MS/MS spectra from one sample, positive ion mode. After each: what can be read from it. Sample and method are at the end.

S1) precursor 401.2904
strong (>30%): 111.0443 [C6H7O2+] 115.0756 [C6H11O2+] 129.0548 [C6H9O3+] 143.0706 [C7H11O3+] 161.0813 [C7H13O4+]
medium (5-30%): 83.0494 [C5H7O+] 95.0857 [C7H11+] 97.0649 [C6H9O+] 101.0600 [C5H9O2+] 109.1015 [C8H13+] 121.1013 [C9H13+] 147.0655 [C6H11O4+] 191.1796 [C14H23+] 209.1905 [C14H25O+] 386.0709
weak (<5%): 81.0702 [C6H9+] 83.0856 93.0700 97.1015 107.0860 135.1172 [C10H15+] 149.1330 241.2160 [C15H29O2+] 319.2628 337.2373 351.2905 371.0481
Ion C22H41O6+, likely [M+H]+ of C22H40O6; structure open. Likely class: Fatty Acyls. Retention 11.1 min.

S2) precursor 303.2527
strong (>30%): 103.0392 [C4H7O3+] 117.0548 [C5H9O3+]
medium (5-30%): 135.0653 [C5H11O4+]
weak (<5%): 81.0704 85.1015 [C6H13+] 95.0858 109.1009 119.0856 121.1014 147.1173 183.1173 201.0275 285.2215
Ion C17H35O4+, likely [M+H]+ of C17H34O4; structure open. Retention 11.2 min.

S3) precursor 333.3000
strong (>30%): 85.1014 [C6H13+] 89.0599 151.0968 [C6H15O4+]
medium (5-30%): 90.0916 107.0703 [C4H11O3+] 133.0861 301.2162
weak (<5%): 83.0858 95.0858 [C7H11+] 97.1013 [C7H13+] 109.1016 111.1171 117.0912 273.2215
The ion is C19H41O4+. Likely class: Organooxygen compounds. Retention 11.1 min.

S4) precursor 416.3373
strong (>30%): 317.2477 [C21H33O2+] 335.2581 [C21H35O3+] 353.2692 [C21H37O4+]
medium (5-30%): 81.0701 [C6H9+] 93.0700 [C7H9+] 95.0857 [C7H11+] 97.1011 [C7H13+] 107.0857 [C8H11+] 109.1016 [C8H13+] 111.0441 [C6H7O2+] 119.0859 [C9H11+] 120.0891 121.1010 [C9H13+] 123.1170 [C9H15+] 135.1170 [C10H15+] 279.2679 [C19H35O+] 289.2530 [C20H33O+] 307.2632 [C20H35O2+] 367.2856 [C22H39O4+]
weak (<5%): 83.0492 83.0856 125.0600 131.0858 135.0808 143.0710 149.1326 153.0910 299.2367
Ion C23H46NO5+, likely [M+NH4]+ of C23H42O5; structure open. Retention 11.3 min.

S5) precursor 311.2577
strong (>30%): 81.0702 [C6H9+] 95.0857 [C7H11+] 109.1014 [C8H13+] 183.1384 [C11H19O2+] 279.2318 [C18H31O2+]
medium (5-30%): 79.0546 [C6H7+] 83.0858 [C6H11+] 93.0701 [C7H9+] 97.0650 [C6H9O+] 97.1014 [C7H13+] 107.0857 [C8H11+] 121.1014 [C9H13+] 123.1170 [C9H15+] 131.0858 [C10H11+] 135.1170 [C10H15+] 137.1326 [C10H17+] 139.1118 [C9H15O+] 141.1275 [C9H17O+] 149.0965 [C10H13O+] 149.1328 [C11H17+] 151.1485 [C11H19+] 153.1277 [C10H17O+] 169.1234 [C10H17O2+] 169.1588 [C11H21O+] 233.2265 [C17H29+] 243.2113 [C18H27+] 251.2374 [C17H31O+] 261.2215 [C18H29O+]
The ion is C19H35O3+. Possibly formed in the source. Retention 11.1 min.

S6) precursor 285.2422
strong (>30%): 81.0702 [C6H9+] 95.0857 [C7H11+] 97.1014 [C7H13+] 109.1014 [C8H13+] 271.2270 [C16H31O3+]
medium (5-30%): 83.0858 [C6H11+] 85.0650 [C5H9O+] 85.1015 [C6H13+] 93.0701 [C7H9+] 99.0806 [C6H11O+] 107.0857 [C8H11+] 111.1170 [C8H15+] 113.0963 [C7H13O+] 119.0858 [C9H11+] 121.1014 [C9H13+] 123.1170 [C9H15+] 133.1014 [C10H13+] 135.1170 [C10H15+] 137.1327 [C10H17+] 147.1171 [C11H15+] 151.1484 [C11H19+] 153.1276 [C10H17O+] 161.1329 207.2111 [C15H27+] 217.1956 [C16H25+] 225.2218 [C15H29O+] 235.2061 [C16H27O+] 253.2164 [C16H29O2+]
Ion C17H33O3+, likely [M+H]+ of C17H32O3; structure open. Retention 10.9 min.
Structure candidates for C17H32O3 [M+H]+, most likely first: 0.10 methyl 12-oxohexadecanoate, CCCCC(=O)CCCCCCCCCCC(=O)OC; 0.03 methyl 11-oxohexadecanoate, CCCCCC(=O)CCCCCCCCCC(=O)OC; 0.87 none of these

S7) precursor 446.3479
strong (>30%): 121.1013 [C9H13+] 135.1170 [C10H15+] 139.1118 [C9H15O+] 153.1275 [C10H17O+] 203.1279 [C10H19O4+] 217.1437 [C11H21O4+] 231.1594 [C12H23O4+]
medium (5-30%): 81.0701 [C6H9+] 83.0856 [C6H11+] 93.0700 [C7H9+] 95.0855 [C7H11+] 97.0650 [C6H9O+] 97.1013 [C7H13+] 107.0857 [C8H11+] 109.1013 [C8H13+] 111.0808 [C7H11O+] 111.1168 [C8H15+] 125.0962 [C8H13O+] 149.1328 [C11H17+] 163.1122 [C11H15O+] 163.1488 [C12H19+] 167.1434 [C11H19O+] 189.1122 [C9H17O4+] 245.1748 [C13H25O4+] 259.1906 [C14H27O4+] 305.2484 337.2730 415.3055 [C23H43O6+]
Ion C24H48NO6+, likely [M+NH4]+ of C24H44O6; structure open. Likely class: Fatty Acyls. Retention 11.3 min.

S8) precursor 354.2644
strong (>30%): 85.1014 [C6H13+] 117.0549 [C5H9O3+] 211.0969 [C11H15O4+]
medium (5-30%): 121.0650 [C8H9O+] 151.0758 [C9H11O2+] 337.3034
weak (<5%): 81.0702 [C6H9+] 95.0856 [C7H11+] 96.0891 109.1015 110.1049 123.1173 127.1486 133.0650
The ion is C20H36NO4+. Retention 11.0 min.

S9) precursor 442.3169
strong (>30%): 117.0548 [C5H9O3+]
medium (5-30%): 85.1014 [C6H13+] 87.0443 [C4H7O2+] 121.0650 [C8H9O+] 165.0914 [C10H13O2+] 179.1069 [C11H15O2+] 291.2318 [C19H31O2+] 299.1487 [C15H23O6+]
weak (<5%): 135.0806 147.0807 161.0812 161.0965 221.1175 247.2061 [C17H27O+] 317.1597 442.3166 [precursor]
Ion C24H44NO6+, likely [M+NH4]+ of C24H40O6; structure open. Likely class: Phenol ethers. Retention 11.0 min.
Structure candidates for C24H40O6 [M+NH4]+, most likely first: 0.43 CCCCCCCCCc1ccc(OCCOCCOCCOCC(=O)OC)cc1; 0.04 CCCCCCC(C)(C)c1ccc(OCCOCCOCCOCC(=O)OC)cc1 (in silico); 0.53 none of these

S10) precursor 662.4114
strong (>30%): 125.0964 [C8H13O+] 203.1281 [C10H19O4+] 443.2648 [C23H39O8+]
medium (5-30%): 83.0859 [C6H11+] 97.1014 [C7H13+] 107.0857 [C8H11+] 111.0807 [C7H11O+] 135.0806 [C9H11O+] 153.0912 [C9H13O2+] 157.1228 [C9H17O2+] 415.2353 613.3592 [C32H53O11+]
weak (<5%): 79.0546 [C6H7+] 81.0702 93.0700 109.1014 135.1170 139.0759 143.0707 157.0865 171.1021 185.1177 189.1127 [C9H17O4+] 227.1285 411.2393 429.2499 457.2801 471.2951 [C25H43O8+]
Ion C33H60NO12+, likely [M+NH4]+ of C33H56O12; structure open. Retention 10.9 min.
Structure candidates for C33H56O12 [M+NH4]+, most likely first: 0.17 COC(=O)CCCCCCCC(=O)OCC(COC(=O)CCCCCCCC(=O)OC)OC(=O)CCCCCCCC(=O)OC (in silico); 0.83 none of these

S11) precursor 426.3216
strong (>30%): 95.0857 [C7H11+] 107.0858 [C8H11+] 109.1013 [C8H13+] 121.1014 [C9H13+] 123.1168 [C9H15+] 133.1013 [C10H13+] 135.0807 [C9H11O+] 193.1227 [C12H17O2+] 247.2060 [C17H27O+] 269.1757 [C15H25O4+]
medium (5-30%): 81.0700 [C6H9+] 83.0858 [C6H11+] 85.0650 [C5H9O+] 93.0699 [C7H9+] 119.0860 [C9H11+] 123.0805 [C8H11O+] 135.1165 [C10H15+] 137.0963 [C9H13O+] 145.1013 [C11H13+] 149.0232 [C8H5O3+] 149.0962 [C10H13O+] 169.1017 [C13H13+] 175.1125 [C12H15O+] 251.1396 305.2474 [C20H33O2+] 317.2117 409.2761 410.9767
The ion is C24H44NO5+. Retention 11.0 min.

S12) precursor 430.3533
strong (>30%): 331.2636 [C22H35O2+] 349.2745 [C22H37O3+] 381.3008 [C23H41O4+]
medium (5-30%): 81.0703 [C6H9+] 83.0858 [C6H11+] 93.0702 [C7H9+] 95.0857 [C7H11+] 97.1016 [C7H13+] 107.0858 [C8H11+] 109.1014 [C8H13+] 121.1015 [C9H13+] 123.1172 [C9H15+] 133.1013 [C10H13+] 135.1168 [C10H15+] 147.1172 [C11H15+] 149.1328 [C11H17+] 153.0913 [C9H13O2+] 203.1282 [C10H19O4+] 285.2601 303.2677 313.2529 [C22H33O+] 321.2783 335.2949 [C22H39O2+] 363.2898 [C23H39O3+]
weak (<5%): 119.0859 [C9H11+] 131.0857 [C10H11+] 137.1328 [C10H17+] 163.1483 [C12H19+]
The ion is C24H48NO5+. Retention 11.2 min.

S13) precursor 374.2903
strong (>30%): 293.2112 [C18H29O3+] 311.2216 [C18H31O4+]
medium (5-30%): 81.0702 [C6H9+] 95.0857 [C7H11+] 107.0857 [C8H11+] 109.1014 [C8H13+] 111.0443 [C6H7O2+] 121.1014 [C9H13+] 135.1170 [C10H15+] 237.2218 [C16H29O+] 247.2060 [C17H27O+] 265.2164 [C17H29O2+] 275.2007 [C18H27O2+] 325.2377 [C19H33O4+]
weak (<5%): 83.0494 83.0858 [C6H11+] 93.0701 [C7H9+] 97.1013 111.1170 119.0859 123.1170 [C9H15+] 133.1014 147.1171 149.1330 193.1226 219.2113 229.1958 257.1901
The ion is C20H40NO5+. Retention 10.9 min.

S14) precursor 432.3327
strong (>30%): 111.0443 [C6H7O2+] 115.0756 [C6H11O2+] 129.0548 [C6H9O3+] 143.0706 [C7H11O3+] 161.0812 [C7H13O4+]
medium (5-30%): 83.0495 [C5H7O+] 97.0651 [C6H9O+] 101.0599 [C5H9O2+] 119.0858 [C9H11+] 147.0654 [C6H11O4+] 205.1953 [C15H25+] 223.2065 [C15H27O+] 255.2322 [C16H31O2+]
weak (<5%): 81.0702 83.0859 95.0857 [C7H11+] 107.0858 109.1014 121.1016 [C9H13+] 123.1169 135.0804 135.1170 [C10H15+] 149.1329 291.2321 351.2524 401.2906
The ion is C23H46NO6+. Likely class: Fatty Acyls. Retention 11.2 min.

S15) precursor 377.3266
strong (>30%): 89.0599 133.0861
medium (5-30%): 85.1014 [C6H13+] 107.0705 [C4H11O3+] 151.0970 [C6H15O4+] 177.1124 195.1230 [C8H19O5+] 377.3264 [precursor]
weak (<5%): 83.0858 97.1014
The ion is C21H45O5+. Likely class: Organooxygen compounds. Retention 11.1 min.

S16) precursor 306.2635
strong (>30%): 103.0392 [C4H7O3+] 117.0548 [C5H9O3+] 135.0654 [C5H11O4+]
medium (5-30%): 85.1014 [C6H13+] 89.0601 107.0705 [C4H11O3+] 289.2366
weak (<5%): 260.2449
Ion C16H36NO4+, likely [M+NH4]+ of C16H32O4; structure open. Retention 11.1 min.

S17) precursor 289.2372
strong (>30%): 103.0392 [C4H7O3+] 117.0548 [C5H9O3+]
medium (5-30%): 85.1015 [C6H13+] 89.0600 107.0704 [C4H11O3+] 135.0655 [C5H11O4+]
weak (<5%): 75.0444 81.0700 95.0856 107.0856 145.1014 173.1322 215.1794 271.2055
Ion C16H33O4+, likely [M+H]+ of C16H32O4; structure open. Retention 11.1 min.

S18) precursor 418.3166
strong (>30%): 95.0857 [C7H11+] 101.0599 [C5H9O2+] 109.1015 [C8H13+] 115.0392 [C5H7O3+] 129.0548 [C6H9O3+]
medium (5-30%): 81.0702 [C6H9+] 83.0857 [C6H11+] 93.0702 [C7H9+] 97.0649 [C6H9O+] 97.1015 [C7H13+] 107.0856 [C8H11+] 109.0650 [C7H9O+] 111.0443 [C6H7O2+] 111.0806 [C7H11O+] 115.0755 [C6H11O2+] 119.0859 [C9H11+] 121.1016 [C9H13+] 123.1171 [C9H15+] 133.1017 [C10H13+] 135.1168 [C10H15+] 147.1177 [C11H15+] 149.0968 [C10H13O+] 149.1329 [C11H17+] 159.1171 [C12H15+] 163.1485 [C12H19+] 383.2589 386.2378 401.2708
Ion C22H44NO6+, likely [M+NH4]+ of C22H40O6; structure open. Retention 10.8 min.

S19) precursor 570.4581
strong (>30%): 89.0599 [C4H9O2+] 133.0861 [C6H13O3+]
medium (5-30%): 85.1015 [C6H13+] 177.1125 [C8H17O4+] 371.2289 [C16H35O9+] 553.4305 [C29H61O9+]
weak (<5%): 81.0703 87.0443 [C4H7O2+] 95.0858 107.0856 221.1384 [C10H21O5+] 283.1741 447.3475 570.4574 [precursor]
Ion C29H64NO9+, likely [M+NH4]+ of C29H60O9; structure open. Likely class: Organooxygen compounds. Retention 11.0 min.
Structure candidates for C29H60O9 [M+NH4]+, most likely first: 0.26 CCCCCCCCCCCC(C)OCCOCCOCCOCCOCCOCCOCCOCCO; 0.14 CCCCCCCCCCCCCOCCOCCOCCOCCOCCOCCOCCOCCO; 0.04 CCCCCCCCCCC(CC)OCCOCCOCCOCCOCCOCCOCCOCCO (in silico); 0.03 CCCCCCC(CCCCCC)OCCOCCOCCOCCOCCOCCOCCOCCO (in silico); 0.53 none of these

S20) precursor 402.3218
strong (>30%): 303.2316 [C20H31O2+] 321.2426 [C20H33O3+] 353.2692 [C21H37O4+]
medium (5-30%): 81.0702 [C6H9+] 83.0858 [C6H11+] 93.0700 [C7H9+] 95.0857 [C7H11+] 97.1013 [C7H13+] 107.0857 [C8H11+] 109.1013 [C8H13+] 119.0857 [C9H11+] 121.1014 [C9H13+] 123.1169 [C9H15+] 131.0858 [C10H11+] 133.1014 [C10H13+] 135.1169 [C10H15+] 147.1170 [C11H15+] 149.1328 [C11H17+] 161.1328 [C12H17+] 175.1485 [C13H19+] 257.2267 [C19H29+] 275.2370 [C19H31O+] 285.2212 [C20H29O+] 293.2473 [C19H33O2+] 307.2630 [C20H35O2+] 335.2579 [C21H35O3+] 339.2539 [C20H35O4+] 371.2798 [C21H39O5+]
The ion is C22H44NO5+. Retention 11.0 min.

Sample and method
Source given for the study: environmental samples
Mass spectrometer: Q-Exactive
Study design: Non-targeted LC-MS/MS of dissolved organic matter extracts from seawater at a pier. Runs appear to cover different sample volumes or extraction amounts (100, 500, 1000, 1L1g) with five replicates each plus blanks.
Preparation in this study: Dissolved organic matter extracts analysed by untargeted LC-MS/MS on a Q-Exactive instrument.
Method: Q-Exactive LC-MS/MS
Material: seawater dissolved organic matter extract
Project: DOM Scripps Pier - 02162016
